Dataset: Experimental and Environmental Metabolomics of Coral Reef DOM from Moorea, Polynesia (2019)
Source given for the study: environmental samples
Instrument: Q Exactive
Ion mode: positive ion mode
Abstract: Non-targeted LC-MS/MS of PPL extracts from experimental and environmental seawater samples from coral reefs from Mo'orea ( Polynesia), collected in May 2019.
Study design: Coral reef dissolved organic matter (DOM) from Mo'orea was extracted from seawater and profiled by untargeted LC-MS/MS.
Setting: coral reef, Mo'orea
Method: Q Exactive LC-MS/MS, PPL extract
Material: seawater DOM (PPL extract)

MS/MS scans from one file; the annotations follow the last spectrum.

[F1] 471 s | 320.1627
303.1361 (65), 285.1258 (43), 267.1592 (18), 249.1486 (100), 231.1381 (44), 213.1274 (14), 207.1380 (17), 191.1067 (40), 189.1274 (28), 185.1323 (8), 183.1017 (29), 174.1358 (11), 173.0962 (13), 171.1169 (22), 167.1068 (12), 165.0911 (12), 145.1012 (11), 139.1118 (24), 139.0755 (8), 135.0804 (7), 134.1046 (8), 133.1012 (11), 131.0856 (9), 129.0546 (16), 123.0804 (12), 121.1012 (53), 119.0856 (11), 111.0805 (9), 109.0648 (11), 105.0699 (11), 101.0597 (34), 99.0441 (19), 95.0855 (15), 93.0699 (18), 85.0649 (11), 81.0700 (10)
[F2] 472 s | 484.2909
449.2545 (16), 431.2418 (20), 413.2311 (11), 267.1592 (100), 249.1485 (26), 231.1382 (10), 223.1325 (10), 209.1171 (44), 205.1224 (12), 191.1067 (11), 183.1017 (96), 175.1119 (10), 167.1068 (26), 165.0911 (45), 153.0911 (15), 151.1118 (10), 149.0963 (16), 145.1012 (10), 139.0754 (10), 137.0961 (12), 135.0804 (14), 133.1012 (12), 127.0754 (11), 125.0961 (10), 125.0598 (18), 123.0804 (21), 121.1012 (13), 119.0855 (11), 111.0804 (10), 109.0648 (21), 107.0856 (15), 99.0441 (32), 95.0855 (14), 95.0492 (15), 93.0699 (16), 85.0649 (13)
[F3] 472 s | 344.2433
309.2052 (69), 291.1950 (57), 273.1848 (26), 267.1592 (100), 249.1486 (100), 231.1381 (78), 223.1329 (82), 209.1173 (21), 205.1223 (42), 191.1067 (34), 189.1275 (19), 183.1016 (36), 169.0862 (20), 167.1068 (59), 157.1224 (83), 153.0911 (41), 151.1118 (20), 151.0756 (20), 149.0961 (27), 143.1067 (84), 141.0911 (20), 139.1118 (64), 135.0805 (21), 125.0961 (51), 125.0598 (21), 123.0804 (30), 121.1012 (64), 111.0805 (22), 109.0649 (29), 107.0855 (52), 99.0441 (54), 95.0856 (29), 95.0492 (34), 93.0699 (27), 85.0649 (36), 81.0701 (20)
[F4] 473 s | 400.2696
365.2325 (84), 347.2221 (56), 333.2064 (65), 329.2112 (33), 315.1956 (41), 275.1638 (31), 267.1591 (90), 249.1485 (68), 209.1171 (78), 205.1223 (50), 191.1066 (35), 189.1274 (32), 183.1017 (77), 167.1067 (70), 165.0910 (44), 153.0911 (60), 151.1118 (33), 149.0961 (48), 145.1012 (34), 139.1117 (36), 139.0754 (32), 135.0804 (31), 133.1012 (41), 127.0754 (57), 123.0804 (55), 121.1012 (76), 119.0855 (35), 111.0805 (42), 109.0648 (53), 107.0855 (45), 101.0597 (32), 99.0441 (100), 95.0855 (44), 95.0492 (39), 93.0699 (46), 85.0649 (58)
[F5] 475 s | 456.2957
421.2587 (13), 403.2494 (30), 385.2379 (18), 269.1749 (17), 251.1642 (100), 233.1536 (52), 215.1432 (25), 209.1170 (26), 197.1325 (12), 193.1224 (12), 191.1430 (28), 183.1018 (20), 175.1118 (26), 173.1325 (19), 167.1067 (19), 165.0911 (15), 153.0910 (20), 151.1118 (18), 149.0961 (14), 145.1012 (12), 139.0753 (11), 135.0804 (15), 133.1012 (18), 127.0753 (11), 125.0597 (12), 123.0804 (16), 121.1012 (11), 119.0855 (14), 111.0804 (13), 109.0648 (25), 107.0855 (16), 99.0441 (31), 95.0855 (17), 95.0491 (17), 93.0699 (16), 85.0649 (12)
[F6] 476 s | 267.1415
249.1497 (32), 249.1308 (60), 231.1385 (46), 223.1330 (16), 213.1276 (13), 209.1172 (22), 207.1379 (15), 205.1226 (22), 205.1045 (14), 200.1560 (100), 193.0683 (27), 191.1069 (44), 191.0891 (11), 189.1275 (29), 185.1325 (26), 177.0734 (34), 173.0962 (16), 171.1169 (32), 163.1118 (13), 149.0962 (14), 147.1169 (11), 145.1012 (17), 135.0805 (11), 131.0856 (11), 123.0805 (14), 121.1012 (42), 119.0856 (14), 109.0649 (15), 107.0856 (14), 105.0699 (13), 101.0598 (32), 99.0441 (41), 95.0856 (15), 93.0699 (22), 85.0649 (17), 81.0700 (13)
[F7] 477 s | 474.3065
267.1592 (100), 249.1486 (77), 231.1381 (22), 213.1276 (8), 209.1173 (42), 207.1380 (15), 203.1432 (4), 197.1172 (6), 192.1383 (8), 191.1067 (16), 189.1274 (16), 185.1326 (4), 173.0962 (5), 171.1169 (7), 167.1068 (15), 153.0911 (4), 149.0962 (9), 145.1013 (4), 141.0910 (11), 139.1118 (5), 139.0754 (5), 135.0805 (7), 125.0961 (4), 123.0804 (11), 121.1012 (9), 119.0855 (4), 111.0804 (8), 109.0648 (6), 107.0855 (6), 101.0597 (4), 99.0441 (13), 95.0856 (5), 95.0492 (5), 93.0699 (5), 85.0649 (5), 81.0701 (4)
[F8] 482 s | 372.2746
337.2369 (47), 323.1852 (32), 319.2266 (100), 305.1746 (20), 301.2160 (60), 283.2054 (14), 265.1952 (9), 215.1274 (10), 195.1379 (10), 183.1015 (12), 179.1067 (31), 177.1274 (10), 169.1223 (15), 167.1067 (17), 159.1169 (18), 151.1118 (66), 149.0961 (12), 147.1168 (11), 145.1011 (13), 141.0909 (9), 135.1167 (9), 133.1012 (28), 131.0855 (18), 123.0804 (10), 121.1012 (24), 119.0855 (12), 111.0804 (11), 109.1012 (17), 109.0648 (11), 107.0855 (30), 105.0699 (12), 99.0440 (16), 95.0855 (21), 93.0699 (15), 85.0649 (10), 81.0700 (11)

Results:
F1 (320.1627): Composition C15H27ClNO4+; not identified further.
Fragment ions: 81.0700 C6H9+; 85.0649 C5H9O+; 93.0699 C7H9+; 95.0855 C7H11+; 99.0441 C5H7O2+; 101.0597 C5H9O2+; 105.0699 C8H9+; 109.0648 C7H9O+; 111.0805 C7H11O+; 119.0856 C9H11+; 129.0546 C6H9O3+; 139.0755 C8H11O2+; 139.1118 C9H15O+; 171.1169 C13H15+; 173.0962 C12H13O+; 183.1017 C10H15O3+; 185.1323 C14H17+; 189.1274 C13H17O+; 191.1067 C12H15O2+; 207.1380 C13H19O2+; 285.1258 C15H22ClO3+; 303.1361 C15H24ClO4+
F2 (484.2909): C25H42NO8+; most likely C25H38O8 as [M+NH4]+. No structure assigned.
Fragment ions: 85.0649 C5H9O+; 93.0699 C7H9+; 95.0492 C6H7O+; 95.0855 C7H11+; 99.0441 C5H7O2+; 107.0856 C8H11+; 109.0648 C7H9O+; 111.0804 C7H11O+; 119.0855 C9H11+; 125.0598 C7H9O2+; 139.0754 C8H11O2+; 175.1119 C12H15O+; 183.1017 C10H15O3+; 191.1067 C12H15O2+; 205.1224 C13H17O2+; 209.1171 C12H17O3+; 223.1325 C13H19O3+; 231.1382 C15H19O2+; 249.1485 C15H21O3+; 267.1592 C15H23O4+; 449.2545 C25H37O7+
F3 (344.2433): C18H34NO5+; most likely C18H30O5 as [M+NH4]+. No structure assigned.
Fragment ions: 81.0701 C6H9+; 85.0649 C5H9O+; 93.0699 C7H9+; 95.0492 C6H7O+; 95.0856 C7H11+; 99.0441 C5H7O2+; 107.0855 C8H11+; 109.0649 C7H9O+; 111.0805 C7H11O+; 125.0598 C7H9O2+; 139.1118 C9H15O+; 141.0911 C8H13O2+; 143.1067 C8H15O2+; 151.0756 C9H11O2+; 157.1224 C9H17O2+; 169.0862 C9H13O3+; 183.1016 C10H15O3+; 189.1275 C13H17O+; 231.1381 C15H19O2+; 249.1486 C15H21O3+; 267.1592 C15H23O4+; 273.1848 C18H25O2+; 291.1950 C18H27O3+
F4 (400.2696): C21H38NO6+; most likely C21H34O6 as [M+NH4]+. No structure assigned.
Fragment ions: 85.0649 C5H9O+; 93.0699 C7H9+; 95.0492 C6H7O+; 95.0855 C7H11+; 99.0441 C5H7O2+; 101.0597 C5H9O2+; 107.0855 C8H11+; 109.0648 C7H9O+; 111.0805 C7H11O+; 119.0855 C9H11+; 139.0754 C8H11O2+; 139.1117 C9H15O+; 183.1017 C10H15O3+; 189.1274 C13H17O+; 191.1066 C12H15O2+; 205.1223 C13H17O2+; 209.1171 C12H17O3+; 267.1591 C15H23O4+; 315.1956 C20H27O3+; 329.2112 C21H29O3+; 333.2064 C20H29O4+; 347.2221 C21H31O4+; 365.2325 C21H33O5+
F5 (456.2957): C24H42NO7+; most likely C24H38O7 as [M+NH4]+. No structure assigned.
Fragment ions: 85.0649 C5H9O+; 93.0699 C7H9+; 95.0491 C6H7O+; 95.0855 C7H11+; 99.0441 C5H7O2+; 107.0855 C8H11+; 109.0648 C7H9O+; 111.0804 C7H11O+; 119.0855 C9H11+; 125.0597 C7H9O2+; 139.0753 C8H11O2+; 173.1325 C13H17+; 175.1118 C12H15O+; 183.1018 C10H15O3+; 191.1430 C13H19O+; 193.1224 C12H17O2+; 197.1325 C15H17+; 209.1170 C12H17O3+; 215.1432 C15H19O+; 233.1536 C15H21O2+; 251.1642 C15H23O3+; 269.1749 C15H25O4+; 385.2379 C24H33O4+; 421.2587 C24H37O6+
F6 (267.1415): Composition C15H23O2S+; not identified further.
Fragment ions: 81.0700 C6H9+; 85.0649 C5H9O+; 93.0699 C7H9+; 95.0856 C7H11+; 99.0441 C5H7O2+; 101.0598 C5H9O2+; 105.0699 C8H9+; 107.0856 C8H11+; 109.0649 C7H9O+; 119.0856 C9H11+; 163.1118 C11H15O+; 171.1169 C13H15+; 173.0962 C12H13O+; 177.0734 C11H13S+; 185.1325 C14H17+; 189.1275 C13H17O+; 191.0891 C12H15S+; 191.1069 C12H15O2+; 193.0683 C11H13OS+; 200.1560 C15H20+•; 205.1045 C13H17S+; 205.1226 C13H17O2+; 207.1379 C13H19O2+; 213.1276 C15H17O+; 231.1385 C15H19O2+; 249.1308 C15H21OS+
F7 (474.3065): C24H44NO8+; most likely C24H40O8 as [M+NH4]+. No structure assigned.
Fragment ions: 81.0701 C6H9+; 85.0649 C5H9O+; 93.0699 C7H9+; 95.0492 C6H7O+; 95.0856 C7H11+; 99.0441 C5H7O2+; 101.0597 C5H9O2+; 107.0855 C8H11+; 109.0648 C7H9O+; 111.0804 C7H11O+; 119.0855 C9H11+; 139.0754 C8H11O2+; 139.1118 C9H15O+; 141.0910 C8H13O2+; 171.1169 C13H15+; 173.0962 C12H13O+; 189.1274 C13H17O+; 191.1067 C12H15O2+; 192.1383 C12H18NO+; 197.1172 C11H17O3+; 203.1432 C14H19O+; 207.1380 C13H19O2+; 209.1173 C12H17O3+; 213.1276 C15H17O+; 231.1381 C15H19O2+; 249.1486 C15H21O3+; 267.1592 C15H23O4+
F8 (372.2746): C20H38NO5+; most likely C20H34O5 as [M+NH4]+. No structure assigned.
Fragment ions: 81.0700 C6H9+; 85.0649 C5H9O+; 93.0699 C7H9+; 95.0855 C7H11+; 99.0440 C5H7O2+; 105.0699 C8H9+; 107.0855 C8H11+; 109.0648 C7H9O+; 109.1012 C8H13+; 111.0804 C7H11O+; 119.0855 C9H11+; 135.1167 C10H15+; 141.0909 C8H13O2+; 169.1223 C10H17O2+; 177.1274 C12H17O+; 179.1067 C11H15O2+; 183.1015 C10H15O3+; 195.1379 C12H19O2+; 215.1274 C11H19O4+; 283.2054 C20H27O+; 301.2160 C20H29O2+; 319.2266 C20H31O3+; 337.2369 C20H33O4+
